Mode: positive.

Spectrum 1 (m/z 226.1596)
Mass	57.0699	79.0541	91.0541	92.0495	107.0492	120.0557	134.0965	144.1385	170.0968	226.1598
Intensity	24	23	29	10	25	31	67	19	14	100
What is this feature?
Composition C16H20N+; not identified further. tR 139 s.
Peak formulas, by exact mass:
226.1598 = precursor
170.0968 = C12H12N+ (C4H8 lost)
134.0965 = C9H12N+ (C7H8 lost)
92.0495 = C6H6N+
91.0541 = C7H7+
79.0541 = C6H7+
57.0699 = C4H9+

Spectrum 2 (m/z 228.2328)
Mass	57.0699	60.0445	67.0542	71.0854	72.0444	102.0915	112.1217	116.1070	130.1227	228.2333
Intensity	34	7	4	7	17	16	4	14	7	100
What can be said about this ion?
C14H30NO+; most likely C14H29NO as [M+H]+. No structure assigned. tR 140 s.
Peak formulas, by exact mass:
228.2333 = precursor
130.1227 = C7H16NO+ (C7H14 lost)
116.1070 = C6H14NO+
102.0915 = C5H12NO+
72.0444 = C3H6NO+
71.0854 = C5H11+
67.0542 = C5H7+
60.0445 = C2H6NO+
57.0699 = C4H9+
Possible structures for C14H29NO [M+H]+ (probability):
NN-Dimethyllauramide, CCCCCCCCCCCC(=O)N(C)C, p=0.43
Tetradecanamide, CCCCCCCCCCCCCC(N)=O, p=0.13
not listed, p=0.44

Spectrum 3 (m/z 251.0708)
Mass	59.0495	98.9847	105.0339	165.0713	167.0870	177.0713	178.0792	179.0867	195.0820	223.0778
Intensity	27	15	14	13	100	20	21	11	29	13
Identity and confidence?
Level 4: C11H13F3OS | [M+H]+. tR 142 s.
Peak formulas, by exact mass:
179.0867 = C11H12FO+ (H2F2S lost)
167.0870 = C10H12FO+ (CH2F2S lost)
165.0713 = C10H10FO+ (CH4F2S lost)
105.0339 = C7H5O+
59.0495 = C3H7O+

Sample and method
Mass spectrometer: Orbitrap ID-X
Study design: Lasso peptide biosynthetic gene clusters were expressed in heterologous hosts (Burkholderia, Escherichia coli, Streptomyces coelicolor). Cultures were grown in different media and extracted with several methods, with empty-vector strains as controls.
Run type: blank
Method: Orbitrap ID-X LC-MS/MS
Data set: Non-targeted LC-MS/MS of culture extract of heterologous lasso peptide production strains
